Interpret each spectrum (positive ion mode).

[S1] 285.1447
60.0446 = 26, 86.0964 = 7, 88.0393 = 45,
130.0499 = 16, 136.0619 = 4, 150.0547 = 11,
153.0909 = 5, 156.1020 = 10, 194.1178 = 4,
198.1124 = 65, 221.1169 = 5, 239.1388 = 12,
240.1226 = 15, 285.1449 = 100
Composition C13H21N2O5+; not identified further. Elutes at 2.6 min.
Fragment ions: m/z 285.1449 precursor; m/z 240.1226 C12H18NO4+ loss of CH3NO; m/z 239.1388 C12H19N2O3+ loss of CH2O2; m/z 198.1124 C10H16NO3+ loss of C3H5NO2; m/z 194.1178 C11H16NO2+ loss of C2H5NO3; m/z 156.1020 C8H14NO2+; m/z 153.0909 C9H13O2+; m/z 150.0547 C8H8NO2+; m/z 130.0499 C5H8NO3+; m/z 88.0393 C3H6NO2+; m/z 86.0964 C5H12N+; m/z 60.0446 C2H6NO+

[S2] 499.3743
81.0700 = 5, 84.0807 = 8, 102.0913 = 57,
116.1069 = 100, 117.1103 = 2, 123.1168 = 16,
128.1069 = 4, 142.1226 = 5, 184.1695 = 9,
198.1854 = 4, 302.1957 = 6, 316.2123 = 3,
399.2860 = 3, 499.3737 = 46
Likely formula C27H50N2O6 ([M+H]+, ion C27H51N2O6+). Elutes at 2.6 min.
Fragment ions: m/z 499.3737 precursor; m/z 302.1957 C15H28NO5+; m/z 184.1695 C11H22NO+; m/z 142.1226 C8H16NO+; m/z 123.1168 C9H15+; m/z 116.1069 C6H14NO+; m/z 102.0913 C5H12NO+; m/z 84.0807 C5H10N+; m/z 81.0700 C6H9+

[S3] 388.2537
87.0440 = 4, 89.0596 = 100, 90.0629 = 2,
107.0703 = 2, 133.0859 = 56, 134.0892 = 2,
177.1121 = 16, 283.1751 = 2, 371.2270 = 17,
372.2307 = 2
Best structure, with high confidence: Octaethylene glycol, OCCOCCOCCOCCOCCOCCOCCOCCO (C16H34O9, [M+NH4]+). Class: Organooxygen compounds. Elutes at 2.7 min.
Chance of each structure for C16H34O9 [M+NH4]+: 0.90 Octaethylene glycol, OCCOCCOCCOCCOCCOCCOCCOCCO; 0.10 not listed
Fragment ions: m/z 371.2270 C16H35O9+ loss of NH3; m/z 177.1121 C8H17O4+; m/z 133.0859 C6H13O3+; m/z 89.0596 C4H9O2+

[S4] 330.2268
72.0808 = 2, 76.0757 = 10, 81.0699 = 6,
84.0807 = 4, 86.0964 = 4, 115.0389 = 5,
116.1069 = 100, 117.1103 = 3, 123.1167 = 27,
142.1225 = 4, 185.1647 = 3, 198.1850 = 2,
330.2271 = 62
Likely formula C17H31NO5 ([M+H]+, ion C17H32NO5+). Class: Fatty Acyls. Elutes at 2.7 min.
Chance of each structure for C17H31NO5 [M+H]+: 0.09 COCCN1C(C)(C)CC(OC(=O)CCCC(=O)O)CC1(C)C (in silico); 0.06 COCCN1C(C)(C)CC(OC(=O)CCC(=O)OC)CC1(C)C (in silico); 0.85 not listed
Fragment ions: m/z 330.2271 precursor; m/z 142.1225 C8H16NO+; m/z 123.1167 C9H15+; m/z 116.1069 C6H14NO+; m/z 115.0389 C5H7O3+; m/z 84.0807 C5H10N+; m/z 81.0699 C6H9+; m/z 76.0757 C3H10NO+

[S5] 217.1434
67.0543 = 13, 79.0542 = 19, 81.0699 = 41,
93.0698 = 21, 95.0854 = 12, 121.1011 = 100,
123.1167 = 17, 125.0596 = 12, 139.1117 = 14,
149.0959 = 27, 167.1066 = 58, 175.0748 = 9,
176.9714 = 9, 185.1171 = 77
Likely formula C11H20O4 ([M+H]+, ion C11H21O4+). Elutes at 2.7 min.
Fragment ions: m/z 185.1171 C10H17O3+ loss of CH4O; m/z 167.1066 C10H15O2+ loss of CH6O2; m/z 149.0959 C10H13O+ loss of CH8O3; m/z 139.1117 C9H15O+ loss of C2H6O3; m/z 123.1167 C9H15+ loss of C2H6O4; m/z 95.0854 C7H11+; m/z 93.0698 C7H9+; m/z 81.0699 C6H9+; m/z 79.0542 C6H7+; m/z 67.0543 C5H7+

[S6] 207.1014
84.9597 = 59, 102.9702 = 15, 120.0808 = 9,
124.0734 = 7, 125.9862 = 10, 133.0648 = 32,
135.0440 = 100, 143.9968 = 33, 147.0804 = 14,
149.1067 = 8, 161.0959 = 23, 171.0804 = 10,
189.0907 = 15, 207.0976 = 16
Composition C12H15O3+; not identified further. Elutes at 2.6 min.
Fragment ions: m/z 189.0907 C12H13O2+ loss of H2O; m/z 171.0804 C12H11O+ loss of 2 H2O; m/z 161.0959 C11H13O+ loss of CH2O2; m/z 147.0804 C10H11O+ loss of C2H4O2; m/z 135.0440 C8H7O2+ loss of C4H8O; m/z 133.0648 C9H9O+ loss of C3H6O2

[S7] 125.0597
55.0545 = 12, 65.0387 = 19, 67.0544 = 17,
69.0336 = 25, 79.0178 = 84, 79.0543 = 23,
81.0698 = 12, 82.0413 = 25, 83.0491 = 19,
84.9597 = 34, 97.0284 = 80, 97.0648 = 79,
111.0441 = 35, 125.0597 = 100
Composition C7H9O2+; not identified further. Elutes at 2.4 min.
Fragment ions: m/z 125.0597 precursor; m/z 111.0441 C6H7O2+ loss of CH2; m/z 97.0648 C6H9O+ loss of CO; m/z 97.0284 C5H5O2+ loss of C2H4; m/z 83.0491 C5H7O+ loss of C2H2O; m/z 81.0698 C6H9+ loss of CO2; m/z 79.0543 C6H7+ loss of CH2O2; m/z 79.0178 C5H3O+ loss of C2H6O; m/z 69.0336 C4H5O+ loss of C3H4O; m/z 67.0544 C5H7+ loss of C2H2O2; m/z 65.0387 C5H5+ loss of C2H4O2; m/z 55.0545 C4H7+ loss of C3H2O2

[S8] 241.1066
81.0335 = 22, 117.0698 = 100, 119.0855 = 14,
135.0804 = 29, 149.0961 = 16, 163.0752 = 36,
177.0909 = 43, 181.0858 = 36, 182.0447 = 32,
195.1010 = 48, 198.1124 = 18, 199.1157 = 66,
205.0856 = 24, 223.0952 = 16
Likely formula C12H16O5 ([M+H]+, ion C12H17O5+). Elutes at 2.6 min.
Chance of each structure for C12H16O5 [M+H]+: 0.18 2-carboxyethyl-5-furanpentanoic acid, O=C(O)CCCCc1ccc(CCC(=O)O)o1; 0.04 3-methyl-5-carboxypropyl-2-furanpropanoic acid, Cc1cc(CCCC(=O)O)oc1CCC(=O)O; 0.78 not listed
Fragment ions: m/z 205.0856 C12H13O3+ loss of 2 H2O; m/z 195.1010 C11H15O3+ loss of CH2O2; m/z 181.0858 C10H13O3+ loss of C2H4O2; m/z 177.0909 C11H13O2+ loss of CH2O2 + H2O; m/z 163.0752 C10H11O2+ loss of C2H6O3; m/z 149.0961 C10H13O+ loss of C2H4O4; m/z 135.0804 C9H11O+; m/z 119.0855 C9H11+; m/z 117.0698 C9H9+; m/z 81.0335 C5H5O+

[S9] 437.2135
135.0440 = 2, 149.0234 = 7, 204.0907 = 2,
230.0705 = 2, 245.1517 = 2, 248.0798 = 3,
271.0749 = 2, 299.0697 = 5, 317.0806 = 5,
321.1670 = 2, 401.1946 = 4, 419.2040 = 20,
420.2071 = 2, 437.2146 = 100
Likely formula C21H34O8 ([M+Na]+, ion C21H34NaO8+). Elutes at 2.5 min.
Fragment ions: m/z 437.2146 precursor; m/z 419.2040 C21H32NaO7+ loss of H2O; m/z 321.1670 C16H26NaO5+; m/z 245.1517 C14H22NaO2+; m/z 149.0234 C8H5O3+; m/z 135.0440 C8H7O2+

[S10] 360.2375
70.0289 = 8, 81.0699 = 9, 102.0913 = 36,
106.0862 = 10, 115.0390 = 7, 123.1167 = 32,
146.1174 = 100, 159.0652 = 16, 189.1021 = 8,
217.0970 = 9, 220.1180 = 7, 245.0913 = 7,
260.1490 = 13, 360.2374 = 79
Likely formula C18H33NO6 ([M+H]+, ion C18H34NO6+). Elutes at 2.7 min.
Chance of each structure for C18H33NO6 [M+H]+: 0.04 COC(=O)CCC(=O)OC1CC(C)(C)N(OCC(C)(C)O)C(C)(C)C1; 0.03 CC(C)(O)CON1C(C)(C)CC(OC(=O)CCCC(=O)O)CC1(C)C; 0.03 CC1(C)CC(O)CC(C)(C)N1CCOCCOC(=O)CCCC(=O)O (in silico); 0.90 not listed
Fragment ions: m/z 360.2374 precursor; m/z 260.1490 C12H22NO5+; m/z 220.1180 C9H18NO5+; m/z 159.0652 C7H11O4+; m/z 146.1174 C7H16NO2+; m/z 123.1167 C9H15+; m/z 115.0390 C5H7O3+; m/z 106.0862 C4H12NO2+; m/z 102.0913 C5H12NO+; m/z 81.0699 C6H9+; m/z 70.0289 C3H4NO+

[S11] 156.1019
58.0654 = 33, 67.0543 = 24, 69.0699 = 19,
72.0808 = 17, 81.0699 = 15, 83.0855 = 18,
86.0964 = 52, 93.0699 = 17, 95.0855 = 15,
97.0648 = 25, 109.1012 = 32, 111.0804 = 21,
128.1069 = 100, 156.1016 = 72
Composition C8H14NO2+; not identified further. Elutes at 2.4 min.
Fragment ions: m/z 156.1016 precursor; m/z 111.0804 C7H11O+ loss of CH3NO; m/z 97.0648 C6H9O+ loss of C2H5NO; m/z 95.0855 C7H11+ loss of CH3NO2; m/z 93.0699 C7H9+ loss of CH5NO2; m/z 83.0855 C6H11+ loss of C2H3NO2; m/z 81.0699 C6H9+ loss of C2H5NO2; m/z 69.0699 C5H9+ loss of C3H5NO2; m/z 67.0543 C5H7+ loss of C3H7NO2

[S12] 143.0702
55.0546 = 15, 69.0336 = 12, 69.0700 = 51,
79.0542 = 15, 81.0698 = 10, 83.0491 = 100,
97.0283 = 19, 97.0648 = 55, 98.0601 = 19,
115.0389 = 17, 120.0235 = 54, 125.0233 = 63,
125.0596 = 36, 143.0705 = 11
Composition C7H11O3+; not identified further. Elutes at 2.4 min.
Fragment ions: m/z 143.0705 precursor; m/z 125.0596 C7H9O2+ loss of H2O; m/z 115.0389 C5H7O3+ loss of C2H4; m/z 97.0648 C6H9O+ loss of CH2O2; m/z 97.0283 C5H5O2+ loss of C2H6O; m/z 83.0491 C5H7O+ loss of C2H4O2; m/z 81.0698 C6H9+ loss of CH2O3; m/z 79.0542 C6H7+ loss of CH2O2 + H2O; m/z 69.0700 C5H9+ loss of C2H2O3; m/z 69.0336 C4H5O+ loss of C3H6O2; m/z 55.0546 C4H7+ loss of C3H4O3

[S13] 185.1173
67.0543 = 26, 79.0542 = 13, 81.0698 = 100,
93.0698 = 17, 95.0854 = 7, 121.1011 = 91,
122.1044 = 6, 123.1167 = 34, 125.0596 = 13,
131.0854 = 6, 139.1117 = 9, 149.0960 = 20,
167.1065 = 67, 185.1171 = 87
Composition C10H17O3+; not identified further. Elutes at 2.7 min.
Fragment ions: m/z 185.1171 precursor; m/z 167.1065 C10H15O2+ loss of H2O; m/z 149.0960 C10H13O+ loss of 2 H2O; m/z 139.1117 C9H15O+ loss of CH2O2; m/z 131.0854 C10H11+ loss of 3 H2O; m/z 125.0596 C7H9O2+ loss of C3H8O; m/z 123.1167 C9H15+ loss of CH2O3; m/z 95.0854 C7H11+ loss of C3H6O3; m/z 93.0698 C7H9+ loss of C3H8O3; m/z 81.0698 C6H9+; m/z 79.0542 C6H7+; m/z 67.0543 C5H7+

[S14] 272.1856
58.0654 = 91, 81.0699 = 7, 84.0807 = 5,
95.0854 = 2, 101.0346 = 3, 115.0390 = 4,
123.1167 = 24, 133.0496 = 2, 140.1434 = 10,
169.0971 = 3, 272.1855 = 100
Likely formula C14H25NO4 ([M+H]+, ion C14H26NO4+). Class: Fatty Acyls. Elutes at 2.5 min.
Chance of each structure for C14H25NO4 [M+H]+: 0.25 COC(=O)CCC(=O)OC1CC(C)(C)NC(C)(C)C1; 0.23 CC1(C)CC(OC(=O)CCCC(=O)O)CC(C)(C)N1; 0.04 CC(CC(=O)OC1CC(C)(C)NC(C)(C)C1)C(=O)O; 0.48 not listed
Fragment ions: m/z 272.1855 precursor; m/z 140.1434 C9H18N+; m/z 123.1167 C9H15+; m/z 115.0390 C5H7O3+; m/z 84.0807 C5H10N+; m/z 81.0699 C6H9+; m/z 58.0654 C3H8N+

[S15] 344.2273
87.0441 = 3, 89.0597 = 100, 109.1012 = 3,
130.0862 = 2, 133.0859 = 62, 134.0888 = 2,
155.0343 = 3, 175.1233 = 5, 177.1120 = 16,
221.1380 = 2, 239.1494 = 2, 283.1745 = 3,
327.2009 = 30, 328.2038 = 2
Best structure, with high confidence: heptaethylene glycol, OCCOCCOCCOCCOCCOCCOCCO (C14H30O8, [M+NH4]+). Elutes at 2.4 min.
Chance of each structure for C14H30O8 [M+NH4]+: 0.96 heptaethylene glycol, OCCOCCOCCOCCOCCOCCOCCO; 0.04 not listed
Fragment ions: m/z 327.2009 C14H31O8+ loss of NH3; m/z 177.1120 C8H17O4+; m/z 133.0859 C6H13O3+; m/z 89.0597 C4H9O2+

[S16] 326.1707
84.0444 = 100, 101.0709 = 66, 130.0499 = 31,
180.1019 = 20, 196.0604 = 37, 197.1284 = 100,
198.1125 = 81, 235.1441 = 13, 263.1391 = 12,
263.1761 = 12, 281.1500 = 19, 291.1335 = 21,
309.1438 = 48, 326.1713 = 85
Composition C15H24N3O5+; not identified further. Elutes at 2.6 min.
Fragment ions: m/z 326.1713 precursor; m/z 309.1438 C15H21N2O5+ loss of NH3; m/z 291.1335 C15H19N2O4+ loss of H2O + NH3; m/z 281.1500 C14H21N2O4+ loss of CH3NO; m/z 263.1391 C14H19N2O3+ loss of CH5NO2; m/z 235.1441 C13H19N2O2+ loss of C2H5NO3; m/z 198.1125 C10H16NO3+; m/z 197.1284 C10H17N2O2+; m/z 196.0604 C9H10NO4+; m/z 180.1019 C10H14NO2+; m/z 130.0499 C5H8NO3+; m/z 101.0709 C4H9N2O+; m/z 84.0444 C4H6NO+

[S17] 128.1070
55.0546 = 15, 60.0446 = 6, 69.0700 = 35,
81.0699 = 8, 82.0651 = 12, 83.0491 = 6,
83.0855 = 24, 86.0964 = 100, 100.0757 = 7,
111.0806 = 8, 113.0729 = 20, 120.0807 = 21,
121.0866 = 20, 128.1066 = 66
Composition C7H14NO+; not identified further. Elutes at 2.4 min.
Chance of each structure: 0.24 3-Amino-5-methylhexanoic acid, CC(C)CC(N)CC(=O)O as [M+H-H2O]+; 0.05 4-butylazetidin-2-one, CCCCC1CC(=O)N1 as [M+H]+; 0.04 3-Amino-4-methylhexanoic acid, CCC(C)C(N)CC(=O)O as [M+H-H2O]+; 0.03 4-(2-methylpropyl)azetidin-2-one, CC(C)CC1CC(=O)N1 as [M+H]+; 0.64 not listed
Fragment ions: m/z 128.1066 precursor; m/z 111.0806 C7H11O+ loss of NH3; m/z 100.0757 C5H10NO+ loss of C2H4; m/z 86.0964 C5H12N+ loss of C2H2O; m/z 83.0855 C6H11+ loss of CH3NO; m/z 83.0491 C5H7O+ loss of C2H7N; m/z 82.0651 C5H8N+ loss of C2H6O; m/z 81.0699 C6H9+ loss of CH5NO; m/z 69.0700 C5H9+ loss of C2H5NO; m/z 60.0446 C2H6NO+ loss of C5H8; m/z 55.0546 C4H7+ loss of C3H7NO

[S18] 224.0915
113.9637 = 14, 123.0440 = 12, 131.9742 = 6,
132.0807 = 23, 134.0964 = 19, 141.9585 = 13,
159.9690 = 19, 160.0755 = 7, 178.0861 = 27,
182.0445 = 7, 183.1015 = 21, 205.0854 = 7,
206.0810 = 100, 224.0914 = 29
Likely formula C11H13NO4 ([M+H]+, ion C11H14NO4+). Elutes at 2.6 min.
Fragment ions: m/z 224.0914 precursor; m/z 206.0810 C11H12NO3+ loss of H2O; m/z 182.0445 C8H8NO4+ loss of C3H6; m/z 178.0861 C10H12NO2+ loss of CH2O2; m/z 160.0755 C10H10NO+ loss of CH2O2 + H2O; m/z 134.0964 C9H12N+ loss of C2H2O4; m/z 132.0807 C9H10N+ loss of C2H4O4; m/z 123.0440 C7H7O2+

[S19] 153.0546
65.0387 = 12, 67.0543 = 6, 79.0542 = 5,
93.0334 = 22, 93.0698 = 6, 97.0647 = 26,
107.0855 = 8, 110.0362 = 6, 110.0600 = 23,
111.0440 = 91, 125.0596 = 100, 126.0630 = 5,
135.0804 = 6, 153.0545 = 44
Composition C8H9O3+; not identified further. Elutes at 2.4 min.
Fragment ions: m/z 153.0545 precursor; m/z 125.0596 C7H9O2+ loss of CO; m/z 111.0440 C6H7O2+ loss of C2H2O; m/z 97.0647 C6H9O+ loss of C2O2; m/z 93.0334 C6H5O+ loss of C2H4O2; m/z 79.0542 C6H7+ loss of C2H2O3; m/z 67.0543 C5H7+ loss of C3H2O3; m/z 65.0387 C5H5+ loss of C3H4O3

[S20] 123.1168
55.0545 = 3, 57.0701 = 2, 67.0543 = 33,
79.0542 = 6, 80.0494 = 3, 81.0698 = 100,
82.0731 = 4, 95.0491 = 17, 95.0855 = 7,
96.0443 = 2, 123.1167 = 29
Composition C9H15+; not identified further. Elutes at 2.7 min.
Fragment ions: m/z 123.1167 precursor; m/z 95.0855 C7H11+ loss of C2H4; m/z 81.0698 C6H9+ loss of C3H6; m/z 79.0542 C6H7+ loss of C3H8; m/z 67.0543 C5H7+ loss of C4H8

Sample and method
Species: Alternaria
Mass spectrometer: Q Exactive
Run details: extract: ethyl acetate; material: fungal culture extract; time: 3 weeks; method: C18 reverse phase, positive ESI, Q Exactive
Study: Chemical and Genetic Fungal Diversity
